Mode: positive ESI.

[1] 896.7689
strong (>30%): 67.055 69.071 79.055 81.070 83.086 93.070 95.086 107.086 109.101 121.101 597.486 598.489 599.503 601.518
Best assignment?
Level 3: TG 54:6 | C57H98O6 | [M+NH4]+. Only the total of carbons and double bonds is known. tR 18.1 min.
Peak formulas, by exact mass: 67.055 C5H7+; 69.071 C5H9+; 79.055 C6H7+; 81.070 C6H9+; 83.086 C6H11+; 93.070 C7H9+; 95.086 C7H11+; 107.086 C8H11+; 109.101 C8H13+; 121.101 C9H13+

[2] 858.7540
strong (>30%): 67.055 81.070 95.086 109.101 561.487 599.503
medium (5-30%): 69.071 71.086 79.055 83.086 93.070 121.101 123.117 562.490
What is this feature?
triacylglycerol; TG 51:4; C54H96O6; [M+NH4]+. Only the total of carbons and double bonds is known. tR 18.1 min.
Peak formulas, by exact mass: 67.055 C5H7+; 69.071 C5H9+; 71.086 C5H11+; 79.055 C6H7+; 81.070 C6H9+; 83.086 C6H11+; 93.070 C7H9+; 95.086 C7H11+; 109.101 C8H13+; 121.101 C9H13+; 123.117 C9H15+

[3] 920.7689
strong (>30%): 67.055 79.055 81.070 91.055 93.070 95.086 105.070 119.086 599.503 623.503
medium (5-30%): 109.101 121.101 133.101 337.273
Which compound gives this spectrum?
triacylglycerol; TG 56:8; C59H98O6; [M+NH4]+. tR 17.8 min.
Peak formulas, by exact mass: 67.055 C5H7+; 79.055 C6H7+; 81.070 C6H9+; 91.055 C7H7+; 93.070 C7H9+; 95.086 C7H11+; 105.070 C8H9+; 109.101 C8H13+; 119.086 C9H11+; 121.101 C9H13+; 133.101 C10H13+; 623.503 C41H67O4+

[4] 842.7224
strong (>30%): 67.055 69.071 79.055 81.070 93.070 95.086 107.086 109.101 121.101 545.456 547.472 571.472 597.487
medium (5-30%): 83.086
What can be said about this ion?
triacylglycerol; TG 50:5; C53H92O6; [M+NH4]+. Only the total of carbons and double bonds is known. tR 17.6 min.
Peak formulas, by exact mass: 67.055 C5H7+; 69.071 C5H9+; 79.055 C6H7+; 81.070 C6H9+; 83.086 C6H11+; 93.070 C7H9+; 95.086 C7H11+; 107.086 C8H11+; 109.101 C8H13+; 121.101 C9H13+; 545.456 C35H61O4+; 547.472 C35H63O4+; 571.472 C37H63O4+; 597.487 C39H65O4+

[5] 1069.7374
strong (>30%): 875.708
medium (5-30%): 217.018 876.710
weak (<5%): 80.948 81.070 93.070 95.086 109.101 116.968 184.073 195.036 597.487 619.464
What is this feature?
Unassigned. tR 18.1 min.

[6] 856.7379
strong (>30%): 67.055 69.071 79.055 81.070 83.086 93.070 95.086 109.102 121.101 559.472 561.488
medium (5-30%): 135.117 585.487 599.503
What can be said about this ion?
[M+NH4]+ of TG 51:5, C54H94O6 (rule-based lipid annotation). tR 17.8 min.
Peak formulas, by exact mass: 67.055 C5H7+; 69.071 C5H9+; 79.055 C6H7+; 81.070 C6H9+; 83.086 C6H11+; 93.070 C7H9+; 95.086 C7H11+; 109.102 C8H13+; 121.101 C9H13+; 135.117 C10H15+; 559.472 C36H63O4+; 561.488 C36H65O4+; 599.503 C39H67O4+

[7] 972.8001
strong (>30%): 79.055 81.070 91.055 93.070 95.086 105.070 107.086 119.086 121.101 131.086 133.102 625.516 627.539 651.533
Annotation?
Composition C63H106NO6+; not identified further. Likely class: Glycerolipids. (p = 1.00). tR 18.1 min.
Peak formulas, by exact mass: 79.055 C6H7+; 81.070 C6H9+; 91.055 C7H7+; 93.070 C7H9+; 95.086 C7H11+; 105.070 C8H9+; 107.086 C8H11+; 119.086 C9H11+; 121.101 C9H13+; 131.086 C10H11+; 133.102 C10H13+; 627.539 C44H69NO+•

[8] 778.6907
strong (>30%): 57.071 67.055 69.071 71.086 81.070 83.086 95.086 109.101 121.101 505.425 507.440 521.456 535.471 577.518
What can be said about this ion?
[M+NH4]+ of TG 45:2, C48H88O6 (rule-based lipid annotation). tR 17.8 min.
Peak formulas, by exact mass: 57.071 C4H9+; 67.055 C5H7+; 69.071 C5H9+; 71.086 C5H11+; 81.070 C6H9+; 83.086 C6H11+; 95.086 C7H11+; 109.101 C8H13+; 121.101 C9H13+; 505.425 C32H57O4+

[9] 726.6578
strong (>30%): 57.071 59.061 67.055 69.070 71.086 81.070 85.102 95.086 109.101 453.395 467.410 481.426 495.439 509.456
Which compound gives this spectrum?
Level 3: TG 41:0 | C44H84O6 | [M+NH4]+. Sum composition; the individual chains are not resolved. tR 17.6 min.
Peak formulas, by exact mass: 57.071 C4H9+; 67.055 C5H7+; 69.070 C5H9+; 71.086 C5H11+; 81.070 C6H9+; 85.102 C6H13+; 95.086 C7H11+; 109.101 C8H13+; 453.395 C28H53O4+; 467.410 C29H55O4+; 481.426 C30H57O4+; 509.456 C32H61O4+

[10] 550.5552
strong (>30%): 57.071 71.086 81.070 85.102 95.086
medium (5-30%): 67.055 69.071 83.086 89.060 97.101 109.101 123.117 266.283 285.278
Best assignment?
Composition C36H72NO2+; not identified further. (p = 0.94). tR 17.7 min.
Peak formulas, by exact mass: 57.071 C4H9+; 67.055 C5H7+; 69.071 C5H9+; 71.086 C5H11+; 81.070 C6H9+; 83.086 C6H11+; 85.102 C6H13+; 95.086 C7H11+; 97.101 C7H13+; 109.101 C8H13+; 123.117 C9H15+

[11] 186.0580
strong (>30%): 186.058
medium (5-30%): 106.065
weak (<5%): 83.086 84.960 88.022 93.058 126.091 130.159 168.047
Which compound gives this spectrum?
Best ion formula, uncertain: C8H12NO2S+. (p = 0.62). tR 17.8 min.
Peak formulas, by exact mass: 88.022 C3H6NS+ (loss of C5H6O2); 93.058 C6H7N+•; 106.065 C7H8N+ (loss of CH4O2S); 126.091 C7H12NO+ (loss of COS); 168.047 C8H10NOS+ (loss of H2O); 186.058 precursor

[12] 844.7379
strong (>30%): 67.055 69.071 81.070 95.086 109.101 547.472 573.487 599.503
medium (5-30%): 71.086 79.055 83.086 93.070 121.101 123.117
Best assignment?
[M+NH4]+ of TG 50:4, C53H94O6 (rule-based lipid annotation). Only the total of carbons and double bonds is known. tR 17.9 min.
Peak formulas, by exact mass: 67.055 C5H7+; 69.071 C5H9+; 71.086 C5H11+; 79.055 C6H7+; 81.070 C6H9+; 83.086 C6H11+; 93.070 C7H9+; 95.086 C7H11+; 109.101 C8H13+; 121.101 C9H13+; 123.117 C9H15+; 547.472 C35H63O4+; 573.487 C37H65O4+; 599.503 C39H67O4+

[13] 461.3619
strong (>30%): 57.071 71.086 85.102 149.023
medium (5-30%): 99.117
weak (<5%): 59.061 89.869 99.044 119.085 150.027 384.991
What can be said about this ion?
Composition C29H49O4+; not identified further. Likely class: Benzene and substituted derivatives. (p = 1.00). tR 18.1 min.
Peak formulas, by exact mass: 57.071 C4H9+; 71.086 C5H11+; 85.102 C6H13+; 99.117 C7H15+; 149.023 C8H5O3+

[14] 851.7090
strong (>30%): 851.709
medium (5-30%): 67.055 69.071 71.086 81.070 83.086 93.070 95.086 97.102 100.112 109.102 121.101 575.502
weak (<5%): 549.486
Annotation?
C53H96NaO6+; most likely C53H96O6 as [M+Na]+. No structure assigned. Likely class: Glycerolipids. (p = 0.93). tR 18.2 min.
Peak formulas, by exact mass: 67.055 C5H7+; 69.071 C5H9+; 71.086 C5H11+; 81.070 C6H9+; 83.086 C6H11+; 93.070 C7H9+; 95.086 C7H11+; 97.102 C7H13+; 109.102 C8H13+; 121.101 C9H13+; 549.486 C33H66NaO4+; 575.502 C35H68NaO4+; 851.709 precursor

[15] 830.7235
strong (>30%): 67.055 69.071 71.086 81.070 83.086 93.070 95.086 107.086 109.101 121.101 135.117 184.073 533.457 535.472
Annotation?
Lipid: TG 49:4 (C52H92O6, [M+NH4]+). tR 17.8 min.
Peak formulas, by exact mass: 67.055 C5H7+; 69.071 C5H9+; 71.086 C5H11+; 81.070 C6H9+; 83.086 C6H11+; 93.070 C7H9+; 95.086 C7H11+; 107.086 C8H11+; 109.101 C8H13+; 121.101 C9H13+; 135.117 C10H15+; 533.457 C34H61O4+; 535.472 C34H63O4+

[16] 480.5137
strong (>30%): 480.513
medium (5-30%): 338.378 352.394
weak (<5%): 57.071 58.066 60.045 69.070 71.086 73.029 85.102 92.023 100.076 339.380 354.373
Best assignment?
Composition C32H66NO+; not identified further. (p = 0.96). tR 17.8 min.
Peak formulas, by exact mass: 57.071 C4H9+; 58.066 C3H8N+; 60.045 C2H6NO+; 69.070 C5H9+; 71.086 C5H11+; 85.102 C6H13+; 100.076 C5H10NO+; 338.378 C23H48N+ (loss of C9H18O); 352.394 C24H50N+ (loss of C8H16O); 354.373 C23H48NO+ (loss of C9H18); 480.513 precursor

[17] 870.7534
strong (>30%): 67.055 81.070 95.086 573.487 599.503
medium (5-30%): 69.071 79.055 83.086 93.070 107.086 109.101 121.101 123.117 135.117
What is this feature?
Lipid: TG 52:5 (C55H96O6, [M+NH4]+). Sum composition; the individual chains are not resolved. tR 17.9 min.
Peak formulas, by exact mass: 67.055 C5H7+; 69.071 C5H9+; 79.055 C6H7+; 81.070 C6H9+; 83.086 C6H11+; 93.070 C7H9+; 95.086 C7H11+; 107.086 C8H11+; 109.101 C8H13+; 121.101 C9H13+; 123.117 C9H15+; 135.117 C10H15+; 573.487 C37H65O4+; 599.503 C39H67O4+

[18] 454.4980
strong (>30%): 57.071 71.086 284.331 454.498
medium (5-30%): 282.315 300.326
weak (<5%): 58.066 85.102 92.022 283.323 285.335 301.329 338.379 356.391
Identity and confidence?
Composition C30H64NO+; not identified further. (p = 1.00). tR 18.2 min.
Peak formulas, by exact mass: 57.071 C4H9+; 58.066 C3H8N+; 71.086 C5H11+; 85.102 C6H13+; 282.315 C19H40N+ (loss of C11H24O); 454.498 precursor

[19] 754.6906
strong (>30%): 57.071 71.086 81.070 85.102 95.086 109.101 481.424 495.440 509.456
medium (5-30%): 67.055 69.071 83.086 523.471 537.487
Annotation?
Lipid: TG 43:0 (C46H88O6, [M+NH4]+). tR 18.1 min.
Peak formulas, by exact mass: 57.071 C4H9+; 67.055 C5H7+; 69.071 C5H9+; 71.086 C5H11+; 81.070 C6H9+; 83.086 C6H11+; 85.102 C6H13+; 95.086 C7H11+; 109.101 C8H13+

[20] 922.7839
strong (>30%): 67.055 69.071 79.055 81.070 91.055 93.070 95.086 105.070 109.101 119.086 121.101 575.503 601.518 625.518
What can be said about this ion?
Level 3: TG 56:7 | C59H100O6 | [M+NH4]+. Sum composition; the individual chains are not resolved. tR 18.1 min.
Peak formulas, by exact mass: 67.055 C5H7+; 69.071 C5H9+; 79.055 C6H7+; 81.070 C6H9+; 91.055 C7H7+; 93.070 C7H9+; 95.086 C7H11+; 105.070 C8H9+; 109.101 C8H13+; 119.086 C9H11+; 121.101 C9H13+

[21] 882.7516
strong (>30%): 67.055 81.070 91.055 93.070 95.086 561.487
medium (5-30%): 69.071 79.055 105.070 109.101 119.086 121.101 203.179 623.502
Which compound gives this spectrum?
Level 3: TG 53:6 | C56H96O6 | [M+NH4]+. Only the total of carbons and double bonds is known. tR 18.0 min.
Peak formulas, by exact mass: 67.055 C5H7+; 69.071 C5H9+; 79.055 C6H7+; 81.070 C6H9+; 91.055 C7H7+; 93.070 C7H9+; 95.086 C7H11+; 105.070 C8H9+; 109.101 C8H13+; 119.086 C9H11+; 121.101 C9H13+

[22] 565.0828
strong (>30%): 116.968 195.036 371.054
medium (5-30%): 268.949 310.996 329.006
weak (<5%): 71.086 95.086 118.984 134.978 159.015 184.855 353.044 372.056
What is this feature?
No confident match or formula. tR 17.8 min.

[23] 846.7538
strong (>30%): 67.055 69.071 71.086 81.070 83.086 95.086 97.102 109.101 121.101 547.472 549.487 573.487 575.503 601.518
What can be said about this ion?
triacylglycerol; TG 50:3; C53H96O6; [M+NH4]+. tR 18.2 min.
Peak formulas, by exact mass: 67.055 C5H7+; 69.071 C5H9+; 71.086 C5H11+; 81.070 C6H9+; 83.086 C6H11+; 95.086 C7H11+; 97.102 C7H13+; 109.101 C8H13+; 121.101 C9H13+; 547.472 C35H63O4+

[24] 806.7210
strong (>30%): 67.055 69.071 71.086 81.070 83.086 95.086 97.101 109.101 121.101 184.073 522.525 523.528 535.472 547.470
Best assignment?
The ion is best explained as C50H96NO6+. tR 18.0 min.
Peak formulas, by exact mass: 67.055 C5H7+; 69.071 C5H9+; 71.086 C5H11+; 81.070 C6H9+; 83.086 C6H11+; 95.086 C7H11+; 97.101 C7H13+; 109.101 C8H13+; 121.101 C9H13+; 184.073 C9H12O4+•; 522.525 C34H68NO2+; 535.472 C34H63O4+

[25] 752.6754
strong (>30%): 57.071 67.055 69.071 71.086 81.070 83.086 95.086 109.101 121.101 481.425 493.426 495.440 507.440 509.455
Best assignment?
Lipid: TG 43:1 (C46H86O6, [M+NH4]+). tR 17.7 min.
Peak formulas, by exact mass: 57.071 C4H9+; 67.055 C5H7+; 69.071 C5H9+; 71.086 C5H11+; 81.070 C6H9+; 83.086 C6H11+; 95.086 C7H11+; 109.101 C8H13+; 121.101 C9H13+; 481.425 C30H57O4+; 493.426 C31H57O4+; 507.440 C32H59O4+

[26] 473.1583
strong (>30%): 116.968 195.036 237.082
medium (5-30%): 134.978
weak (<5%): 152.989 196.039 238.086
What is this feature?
No confident match or formula. tR 18.1 min.

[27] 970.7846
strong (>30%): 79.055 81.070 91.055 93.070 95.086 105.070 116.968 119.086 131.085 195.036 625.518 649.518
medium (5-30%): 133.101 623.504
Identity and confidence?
[M+NH4]+ of TG 60:11, C63H100O6 (rule-based lipid annotation). Only the total of carbons and double bonds is known. tR 17.9 min.
Peak formulas, by exact mass: 79.055 C6H7+; 81.070 C6H9+; 91.055 C7H7+; 93.070 C7H9+; 95.086 C7H11+; 105.070 C8H9+; 119.086 C9H11+; 131.085 C10H11+; 133.101 C10H13+; 623.504 C41H67O4+; 649.518 C43H69O4+

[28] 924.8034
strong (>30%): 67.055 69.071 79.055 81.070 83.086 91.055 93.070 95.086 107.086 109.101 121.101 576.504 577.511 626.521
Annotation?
Composition C59H106NO6+; not identified further. (p = 0.90). tR 18.0 min.
Peak formulas, by exact mass: 67.055 C5H7+; 69.071 C5H9+; 79.055 C6H7+; 81.070 C6H9+; 83.086 C6H11+; 91.055 C7H7+; 93.070 C7H9+; 95.086 C7H11+; 107.086 C8H11+; 109.101 C8H13+; 121.101 C9H13+

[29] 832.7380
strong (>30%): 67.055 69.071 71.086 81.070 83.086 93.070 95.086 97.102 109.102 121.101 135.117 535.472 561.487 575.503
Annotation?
Level 3: TG 49:3 | C52H94O6 | [M+NH4]+. tR 18.2 min.
Peak formulas, by exact mass: 67.055 C5H7+; 69.071 C5H9+; 71.086 C5H11+; 81.070 C6H9+; 83.086 C6H11+; 93.070 C7H9+; 95.086 C7H11+; 97.102 C7H13+; 109.102 C8H13+; 121.101 C9H13+; 135.117 C10H15+; 535.472 C34H63O4+; 561.487 C36H65O4+; 575.503 C37H67O4+

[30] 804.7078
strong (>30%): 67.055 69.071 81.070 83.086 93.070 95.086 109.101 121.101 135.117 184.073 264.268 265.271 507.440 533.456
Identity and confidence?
The ion is best explained as C50H94NO6+. tR 17.8 min.
Peak formulas, by exact mass: 67.055 C5H7+; 69.071 C5H9+; 81.070 C6H9+; 83.086 C6H11+; 93.070 C7H9+; 95.086 C7H11+; 109.101 C8H13+; 121.101 C9H13+; 135.117 C10H15+; 184.073 C9H12O4+•; 507.440 C32H59O4+

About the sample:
Source: Homo sapiens
MS platform: Q-Exactive MS
Study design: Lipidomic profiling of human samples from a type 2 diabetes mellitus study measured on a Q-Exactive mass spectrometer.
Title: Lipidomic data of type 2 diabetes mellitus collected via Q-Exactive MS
